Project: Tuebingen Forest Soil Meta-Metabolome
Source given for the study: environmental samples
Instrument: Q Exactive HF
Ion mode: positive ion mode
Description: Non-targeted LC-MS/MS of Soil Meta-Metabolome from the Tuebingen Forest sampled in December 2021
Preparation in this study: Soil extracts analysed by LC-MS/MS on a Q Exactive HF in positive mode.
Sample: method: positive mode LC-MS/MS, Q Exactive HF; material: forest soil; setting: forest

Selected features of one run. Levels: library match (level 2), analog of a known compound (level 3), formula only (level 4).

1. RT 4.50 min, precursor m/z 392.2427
+++ [20-50%]	58.0658 [C3H8N+] 74.0970 [C4H12N+] 95.0858 [C7H11+] 107.0858 [C8H11+] 121.1014 133.1012 197.1323 [C15H17+]
++++ [>50%]	60.0451 [C2H6NO+] 109.1016 [C8H13+] 253.1950 [C19H25+] 269.1895 [C19H25O+] 315.1951 [C20H27O3+ (C2H7NO2 lost)] 332.2217 [C20H30NO3+ (C2H4O2 lost)] 392.2440 [C22H34NO5+ (precursor)]
Identity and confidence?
Composition C22H34NO5+; not identified further. Estimated probability 0.99.

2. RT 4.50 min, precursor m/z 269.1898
+++ [20-50%]	133.1010 159.1167 173.1321 197.1323 [C15H17+ (C4H8O lost)]
++++ [>50%]	81.0704 [C6H9+] 95.0859 [C7H11+] 107.0858 [C8H11+] 109.1014 [C8H13+] 131.0854 147.0804 [C10H11O+] 149.0959 [C10H13O+] 171.1166 189.1273 [C13H17O+ (C6H8 lost)] 269.1898 [C19H25O+ (precursor)]
What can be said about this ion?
Composition C19H25O+; not identified further. Possibly formed in the source. Estimated probability 0.99. Possibly an in-source product of 1.

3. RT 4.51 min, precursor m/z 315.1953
+ [<5%]	145.0649 [C10H9O+]
++ [5-20%]	107.0858 [C8H11+] 131.0856 147.0804 [C10H11O+] 149.0961 [C10H13O+] 171.0805 [C12H11O+] 188.1151 199.1119 [C14H15O+] 213.1274 [C15H17O+] 227.1429 [C16H19O+ (C4H8O2 lost)] 269.1897 [C19H25O+ (CH2O2 lost)] 271.2049
+++ [20-50%]	315.1952 [C20H27O3+ (precursor)]
++++ [>50%]	187.1117 [C13H15O+]
What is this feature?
Tentative: 1,4a-dimethyl-9-oxo-7-propan-2-yl-3,4,10,10a-tetrahydro-2H-phenanthrene-1-carboxylic acid (C20H26O3, [M+H]+), CC(C)c1ccc2c(c1)C(=O)CC1C(C)(C(=O)O)CCCC21C, or a close isomer. (Lipids and lipid-like molecules / Prenol lipids) Possibly an in-source product of 1.

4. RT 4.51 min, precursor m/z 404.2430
+++ [20-50%]	145.1011 171.1166 225.1636 [C17H21+] 269.1898 [C19H25O+] 344.2214 [C21H30NO3+ (C2H4O2 lost)] 345.2050
++++ [>50%]	107.0858 [C8H11+] 145.0648 [C10H9O+] 159.0804 [C11H11O+] 185.0961 [C13H13O+] 267.1740 [C19H23O+] 285.1846 [C19H25O2+] 327.1949 [C21H27O3+ (C2H7NO2 lost)] 404.2418 [C23H34NO5+ (precursor)]
Which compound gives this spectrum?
Composition C23H34NO5+; not identified further. Estimated probability 0.98.

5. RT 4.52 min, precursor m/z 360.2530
++ [5-20%]	60.0451 [C2H6NO+] 95.0859 [C7H11+] 107.0858 [C8H11+] 109.1015 [C8H13+] 123.1170 135.1168 149.0961 [C10H13O+] 173.1324
+++ [20-50%]	121.1013 133.1012 147.1168 255.2106 [C19H27+] 301.2157 [C20H29O2+ (C2H5NO lost)]
++++ [>50%]	360.2531 [C22H34NO3+ (precursor)]
Identity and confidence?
Likely formula C22H33NO3 ([M+H]+, ion C22H34NO3+). Class: Prenol lipids. Estimated probability 0.95.

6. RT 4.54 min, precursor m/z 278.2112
+++ [20-50%]	105.0701 [C8H9+]
++++ [>50%]	60.0451 [C2H6NO+] 81.0704 [C6H9+] 95.0859 [C7H11+] 107.0857 [C8H11+] 109.1014 [C8H13+] 119.0856 [C9H11+] 121.1013 145.1012 159.1168 201.1637 [C15H21+ (C2H7NO2 lost)] 219.1740 [C15H23O+ (C2H5NO lost)] 234.2214 [C16H28N+ (CO2 lost)] 278.2115 [C17H28NO2+ (precursor)]
Annotation?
Composition C17H28NO2+; not identified further. Estimated probability 0.99.

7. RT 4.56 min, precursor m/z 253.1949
++ [5-20%]	81.0704 [C6H9+] 95.0859 [C7H11+] 107.0858 [C8H11+] 133.1013 171.1168 173.1324 183.1168 [C14H15+ (C5H10 lost)]
+++ [20-50%]	99.0444 159.1169 169.1010 [C13H13+ (C6H12 lost)] 197.1326 [C15H17+ (C4H8 lost)] 211.1479 [C16H19+ (C3H6 lost)]
++++ [>50%]	155.0854 [C12H11+ (C7H14 lost)] 253.1951 [C19H25+ (precursor)]
What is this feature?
Composition C19H25+; not identified further. Estimated probability 1.00.

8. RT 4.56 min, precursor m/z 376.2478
+++ [20-50%]	60.0450 [C2H6NO+] 109.1014 [C8H13+] 121.1013 125.0962 [C8H13O+] 145.1012 211.1479 [C16H19+] 253.1946 [C19H25+] 317.2096 358.2371 [C22H32NO3+ (H2O lost)]
++++ [>50%]	147.1167 149.0960 [C10H13O+] 271.2053 [C19H27O+] 299.2001 [C20H27O2+ (C2H7NO2 lost)] 376.2477 [C22H34NO4+ (precursor)]
Best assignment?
Composition C22H34NO4+; not identified further. Class: Prenol lipids. Estimated probability 0.99.

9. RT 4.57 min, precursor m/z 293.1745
++ [5-20%]	60.0451 83.0497 [C5H7O+] 85.0653 [C5H9O+] 95.0859 [C7H11+] 159.1168 171.1168 173.0961 [C12H13O+] 201.1637 [C15H21+ (C2H4O4 lost)] 211.1480 [C16H19+ (CH6O4 lost)] 219.1741 [C15H23O+ (C2H2O3 lost)] 293.1737 [C17H25O4+ (precursor)]
+++ [20-50%]	229.1586 [C16H21O+ (CH2O2 + H2O lost)] 247.1692 [C16H23O2+ (CH2O2 lost)]
++++ [>50%]	115.0756 [C6H11O2+]
Best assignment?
Likely formula C17H24O4 ([M+H]+, ion C17H25O4+). Estimated probability 0.84.
Ranked candidates for C17H24O4 [M+H]+: Aquilarabietic acid K, CC1(C(=O)O)CCCC2(C)C3CCC(=O)CC3C(=O)CC12, p=14%; COC(=O)C1(C)CCCC2(C)C3CC(=O)OCC3=CCC12, p=4%; something else, p=82%

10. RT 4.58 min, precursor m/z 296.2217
++ [5-20%]	60.0450 95.0859 [C7H11+] 121.1013 131.0856 133.1011 147.1167 169.1011 171.1166 197.1324 [C15H17+ (C2H13NO3 lost)]
+++ [20-50%]	155.0854 [C12H11+] 159.1167 211.1479 [C16H19+ (CH11NO3 lost)]
++++ [>50%]	145.1011 253.1947
Which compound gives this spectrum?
Composition C17H30NO3+; not identified further. Estimated probability 0.94.

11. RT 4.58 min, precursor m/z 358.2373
++ [5-20%]	133.1012 145.1012 147.1168 193.1223 [C12H17O2+] 211.1479 [C16H19+] 255.2102 [C19H27+] 283.2052 [C20H27O+ (C2H5NO2 lost)] 301.2145
+++ [20-50%]	107.0858 [C8H11+] 121.1013 253.1948 [C19H25+] 300.2030
++++ [>50%]	299.2003 [C20H27O2+ (C2H5NO lost)] 358.2374 [C22H32NO3+ (precursor)]
What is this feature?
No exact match. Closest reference: a known compound, C=CC1(C)C=C2C(O)CC3C(C)(C(=O)O)CCCC3(C)C2CC1 ([M+CH3CN+H]+ 360.2533), shifted by -2.0157 (-H2). Ion C22H32NO3+, neutral C20H28O3. Treat the relationship as a lead only. Possibly an in-source product of 8.

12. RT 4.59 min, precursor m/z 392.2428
+++ [20-50%]	74.0970 [C4H12N+] 107.0857 [C8H11+] 109.1014 [C8H13+] 121.1013 149.0960 [C10H13O+] 159.1168 211.1479 [C16H19+] 241.1948 [C18H25+] 315.1943
++++ [>50%]	60.0450 [C2H6NO+] 133.1012 253.1947 [C19H25+] 269.1897 [C19H25O+] 392.2434 [C22H34NO5+ (precursor)]
Identity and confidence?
Composition C22H34NO5+; not identified further. Estimated probability 0.99.

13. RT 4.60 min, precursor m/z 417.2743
++ [5-20%]	60.0450 [C2H6NO+] 145.1012 171.1168 211.1479 [C16H19+] 254.1983 272.2005 [C18H26NO+] 318.2068 [C19H28NO3+ (C5H9NO lost)] 358.2372 [C22H32NO3+ (C2H5NO lost)]
+++ [20-50%]	58.0658 [C3H8N+] 213.1637 [C16H21+] 300.2035 417.2747 [C24H37N2O4+ (precursor)]
++++ [>50%]	253.1949 [C19H25+] 299.2003 [C20H27O2+]
Annotation?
Composition C24H37N2O4+; not identified further. Another ion of the same compound would help confirm this. Estimated probability 0.94.

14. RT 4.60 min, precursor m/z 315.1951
++ [5-20%]	107.0858 [C8H11+] 121.1014 131.0855 133.1011 147.0804 [C10H11O+] 149.0961 [C10H13O+] 188.1158 199.1117 [C14H15O+] 213.1279 [C15H17O+] 213.1635 227.1429 [C16H19O+ (C4H8O2 lost)] 269.1895 [C19H25O+ (CH2O2 lost)]
+++ [20-50%]	315.1951 [C20H27O3+ (precursor)]
++++ [>50%]	187.1116 [C13H15O+]
Which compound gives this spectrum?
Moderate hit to 1,4a-dimethyl-9-oxo-7-propan-2-yl-3,4,10,10a-tetrahydro-2H-phenanthrene-1-carboxylic acid, CC(C)c1ccc2c(c1)C(=O)CC1C(C)(C(=O)O)CCCC21C; C20H26O3 as [M+H]+. The formula is firmer than the structure. (Prenol lipids) Possibly an in-source product of 12.

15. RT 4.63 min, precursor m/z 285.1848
+++ [20-50%]	81.0704 [C6H9+] 95.0859 [C7H11+] 109.1014 [C8H13+] 159.0803 [C11H11O+] 187.0755 [C12H11O2+ (C7H14 lost)] 201.1272 [C14H17O+ (C5H8O lost)] 203.1065 [C13H15O2+ (C6H10 lost)] 215.1069 [C14H15O2+ (C5H10 lost)] 229.1221 [C15H17O2+ (C4H8 lost)] 257.1899 [C18H25O+ (CO lost)] 267.1741 [C19H23O+ (H2O lost)]
++++ [>50%]	225.1272 [C16H17O+ (C3H8O lost)] 243.1380 [C16H19O2+ (C3H6 lost)] 285.1848 [C19H25O2+ (precursor)]
Annotation?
Composition C19H25O2+; not identified further. Possibly formed in the source. Estimated probability 1.00.

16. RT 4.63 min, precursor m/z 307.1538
++ [5-20%]	121.1012 133.1011
+++ [20-50%]	60.0451 81.0704 [C6H9+] 109.0652 [C7H9O+] 159.1168 167.1067 [C10H15O2+] 173.1324 199.1481 [C15H19+] 215.1431 [C15H19O+ (C2H4O4 lost)] 261.1483 [C16H21O3+ (CH2O2 lost)] 263.1640 [C16H23O3+ (CO2 lost)]
++++ [>50%]	107.0858 [C8H11+] 217.1587 [C15H21O+ (C2H2O4 lost)]
Best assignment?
Likely formula C17H22O5 ([M+H]+, ion C17H23O5+). Estimated probability 0.73.
Ranked candidates for C17H22O5 [M+H]+: Tenulin, CC1CC2OC(=O)C3(C)C2C(OC3(C)O)C2(C)C(=O)C=CC12, p=34%; CC1CCC23C4C(=O)OC2(C1)OC1OC(=O)C4C1(C)C3(C)C, p=8%; something else, p=58%

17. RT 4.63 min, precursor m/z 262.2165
+++ [20-50%]	81.0704 [C6H9+] 95.0859 [C7H11+] 107.0858 [C8H11+] 109.1015 [C8H13+] 133.1011 147.1169 199.1480 [C15H19+ (C2H9NO lost)]
++++ [>50%]	60.0451 [C2H6NO+] 74.0970 [C4H12N+] 121.1013 203.1794 [C15H23+ (C2H5NO lost)] 205.1950 [C15H25+ (C2H3NO lost)] 217.1586 [C15H21O+ (C2H7N lost)] 262.2162 [C17H28NO+ (precursor)]
What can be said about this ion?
Composition C17H28NO+; not identified further. Estimated probability 0.93.

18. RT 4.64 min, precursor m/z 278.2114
+++ [20-50%]	81.0704 [C6H9+] 107.0859 [C8H11+] 121.1012
++++ [>50%]	60.0450 [C2H6NO+] 95.0859 [C7H11+] 105.0703 [C8H9+] 109.1014 [C8H13+] 119.0857 [C9H11+] 145.1011 159.1169 201.1637 [C15H21+ (C2H7NO2 lost)] 219.1742 [C15H23O+ (C2H5NO lost)] 233.1535 [C15H21O2+ (C2H7N lost)] 278.2115 [C17H28NO2+ (precursor)]
Best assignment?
Composition C17H28NO2+; not identified further. Estimated probability 0.99.

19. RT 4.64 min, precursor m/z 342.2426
++ [5-20%]	117.0701 [C9H9+] 131.0855 160.1211 174.1358 199.1479 [C15H19+] 256.2136 285.1850 [C19H25O2+ (C3H7N lost)]
+++ [20-50%]	60.0450 [C2H6NO+] 185.1324 255.2104 [C19H27+ (C3H5NO2 lost)] 300.2316 [C20H30NO+ (C2H2O lost)]
++++ [>50%]	74.0970 [C4H12N+] 159.1167 173.1324
What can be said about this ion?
Composition C22H32NO2+; not identified further. Class: Prenol lipids. Estimated probability 1.00.

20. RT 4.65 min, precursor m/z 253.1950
++ [5-20%]	69.0705 [C5H9+] 95.0860 [C7H11+] 131.0856 171.1168 183.1168 [C14H15+ (C5H10 lost)]
+++ [20-50%]	117.0701 [C9H9+] 169.1011 [C13H13+ (C6H12 lost)] 185.1325 197.1325 [C15H17+ (C4H8 lost)]
++++ [>50%]	155.0855 [C12H11+ (C7H14 lost)] 159.1168 173.1324 211.1479 [C16H19+ (C3H6 lost)] 253.1950 [C19H25+ (precursor)]
Which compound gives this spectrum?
Composition C19H25+; not identified further. Estimated probability 1.00.

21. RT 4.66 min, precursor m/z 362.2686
+++ [20-50%]	60.0451 [C2H6NO+] 81.0704 [C6H9+] 93.0703 [C7H9+] 95.0859 [C7H11+] 107.0858 [C8H11+] 109.1015 [C8H13+] 121.1012 123.1170 133.1012 149.0960 [C10H13O+] 173.1324 269.2256 [C20H29+ (C2H7NO3 lost)] 346.2739
++++ [>50%]	362.2696 [C22H36NO3+ (precursor)]
What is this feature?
Composition C22H36NO3+; not identified further. Estimated probability 0.99.

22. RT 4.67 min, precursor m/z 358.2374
++ [5-20%]	60.0450 131.0855 133.1011 159.1167 171.1167 197.1323 [C15H17+] 212.1512 300.2032 358.2370 [C22H32NO3+ (precursor)]
+++ [20-50%]	155.0854 [C12H11+] 211.1479 [C16H19+] 254.1981 299.2001 [C20H27O2+ (C2H5NO lost)]
++++ [>50%]	253.1947 [C19H25+]
Best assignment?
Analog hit: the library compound | C=CC1(C)C=C2C(O)CC3C(C)(C(=O)O)CCCC3(C)C2CC1 | [M+CH3CN+H]+ | delta -2.0157 | -H2. That gives C20H28O3 ([M+CH3CN+H]+). The formula is firmer than the structure.

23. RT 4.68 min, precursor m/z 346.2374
+++ [20-50%]	60.0450 [C2H6NO+] 95.0859 [C7H11+] 107.0858 [C8H11+] 109.1014 [C8H13+] 133.1011 145.1011 173.1325 213.1637 [C16H21+] 253.1946 [C19H25+ (C2H7NO3 lost)] 269.1895 [C19H25O+ (C2H7NO2 lost)] 269.2261 [C20H29+ (CH3NO3 lost)] 288.2031 346.2366 [C21H32NO3+ (precursor)]
++++ [>50%]	287.2007 [C19H27O2+ (C2H5NO lost)]
Best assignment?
Composition C21H32NO3+; not identified further. Estimated probability 0.94.

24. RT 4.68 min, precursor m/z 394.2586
++ [5-20%]	93.0703 [C7H9+] 145.1015 271.2043
+++ [20-50%]	60.0450 81.0704 [C6H9+] 95.0860 [C7H11+] 107.0858 [C8H11+] 109.1012 [C8H13+] 121.1013 133.1012 147.1169 253.1950 [C19H25+] 299.1998
++++ [>50%]	74.0970
What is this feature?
Composition C22H36NO5+; not identified further. Estimated probability 1.00.

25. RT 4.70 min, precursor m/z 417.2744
++ [5-20%]	57.0707 [C4H9+] 145.1011 159.1168 171.1166 197.1326 [C15H17+] 358.2361
+++ [20-50%]	58.0658 [C3H8N+] 60.0451 [C2H6NO+] 211.1484 [C16H19+] 254.1982 417.2796 [C24H37N2O4+ (precursor)]
++++ [>50%]	74.0970 [C4H12N+] 253.1947 [C19H25+] 299.2001 [C20H27O2+]
Annotation?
Composition C24H37N2O4+; not identified further. Another ion of the same compound would help confirm this. Estimated probability 0.97.

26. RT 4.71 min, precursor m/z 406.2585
++ [5-20%]	58.0658 107.0858 [C8H11+] 109.1013 [C8H13+] 121.1013 133.1012 147.0804 [C10H11O+] 251.1794 304.1907 [C18H26NO3+] 329.2109 [C21H29O3+ (C2H7NO2 lost)]
+++ [20-50%]	60.0450 269.1895 [C19H25O+] 346.2000 406.2576 [C23H36NO5+ (precursor)]
++++ [>50%]	74.0970
Identity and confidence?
Composition C23H36NO5+; not identified further. Estimated probability 0.97.

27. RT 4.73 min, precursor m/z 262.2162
++ [5-20%]	81.0704 [C6H9+] 95.0859 [C7H11+] 107.0857 [C8H11+] 109.1013 [C8H13+] 123.0443 133.1011 199.1481 [C15H19+ (C2H9NO lost)] 217.1586 [C15H21O+ (C2H7N lost)]
+++ [20-50%]	60.0450 [C2H6NO+] 105.0702 [C8H9+] 119.0856 [C9H11+] 147.1168
++++ [>50%]	203.1793 [C15H23+ (C2H5NO lost)] 262.2162 [C17H28NO+ (precursor)]
Best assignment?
Composition C17H28NO+; not identified further. Estimated probability 0.99.

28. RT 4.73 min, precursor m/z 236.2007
++ [5-20%]	135.1167
+++ [20-50%]	57.0706 [C4H9+] 81.0704 [C6H9+] 84.0449 [C4H6NO+] 93.0703 [C7H9+] 95.0859 [C7H11+] 107.0858 [C8H11+] 155.0854 221.1327
++++ [>50%]	60.0450 [C2H6NO+] 121.1013 177.1636 [C13H21+ (C2H5NO lost)] 178.1582 236.2007 [C15H26NO+ (precursor)]
Best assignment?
Likely formula C15H25NO ([M+H]+, ion C15H26NO+). Estimated probability 0.91.

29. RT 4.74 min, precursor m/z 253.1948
++ [5-20%]	95.0859 [C7H11+] 117.0700 [C9H9+] 133.1011 141.0697 [C11H9+] 173.1324 183.1166 [C14H15+ (C5H10 lost)] 210.1401 [C16H18+•] 212.1513
+++ [20-50%]	159.1167 169.1010 [C13H13+ (C6H12 lost)] 197.1323 [C15H17+ (C4H8 lost)]
++++ [>50%]	155.0853 [C12H11+ (C7H14 lost)] 211.1478 [C16H19+ (C3H6 lost)] 253.1946 [C19H25+ (precursor)]
What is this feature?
Composition C19H25+; not identified further. Estimated probability 1.00.

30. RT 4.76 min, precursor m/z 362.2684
++ [5-20%]	131.0855
+++ [20-50%]	60.0450 [C2H6NO+] 81.0704 [C6H9+] 95.0859 [C7H11+] 107.0858 [C8H11+] 109.1014 [C8H13+] 121.1013 133.1011 147.1168 149.0960 [C10H13O+] 159.1167 173.1323 267.2103 [C20H27+ (C2H9NO3 lost)]
++++ [>50%]	362.2692 [C22H36NO3+ (precursor)]
What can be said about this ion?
Composition C22H36NO3+; not identified further. Estimated probability 1.00.

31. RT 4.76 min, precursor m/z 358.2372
+++ [20-50%]	60.0450 131.0855 147.1169 155.0854 [C12H11+] 159.1168 171.1167 173.1324 255.2105 [C19H27+] 301.2157 [C20H29O2+ (C2H3NO lost)]
++++ [>50%]	133.1012 211.1479 [C16H19+] 253.1948 [C19H25+] 299.2002 [C20H27O2+ (C2H5NO lost)] 358.2373 [C22H32NO3+ (precursor)]
Which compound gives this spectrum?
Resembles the [M+CH3CN+H]+ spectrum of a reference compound (C=CC1(C)C=C2C(O)CC3C(C)(C(=O)O)CCCC3(C)C2CC1, m/z 360.2533); the precursor differs by -H2. So [M+CH3CN+H]+ of C20H28O3. The link is tentative.

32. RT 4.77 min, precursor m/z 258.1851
++ [5-20%]	60.0451 [C2H6NO+] 145.1011 158.1044 159.1171 175.1308 200.1515 201.1640 [C15H21+ (C2H3NO lost)] 216.1406 217.1779 258.1851 [C17H24NO+ (precursor)]
+++ [20-50%]	174.1275 [C12H16N+ (C5H8O lost)] 199.1480 [C15H19+ (C2H5NO lost)]
++++ [>50%]	157.1011 216.1745 [C15H22N+ (C2H2O lost)]
Which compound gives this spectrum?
Composition C17H24NO+; not identified further. Estimated probability 0.93.

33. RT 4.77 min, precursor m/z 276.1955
+++ [20-50%]	60.0450 [C2H6NO+] 81.0704 [C6H9+] 95.0859 [C7H11+] 105.0701 [C8H9+] 107.0858 [C8H11+] 109.1014 [C8H13+] 121.1013 145.1011 159.1167 174.1273 [C12H16N+] 201.1640 [C15H21+ (C2H5NO2 lost)]
++++ [>50%]	157.1012 199.1480 [C15H19+ (C2H7NO2 lost)] 216.1745 [C15H22N+ (C2H4O2 lost)]
Identity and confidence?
Composition C17H26NO2+; not identified further. Estimated probability 0.90.
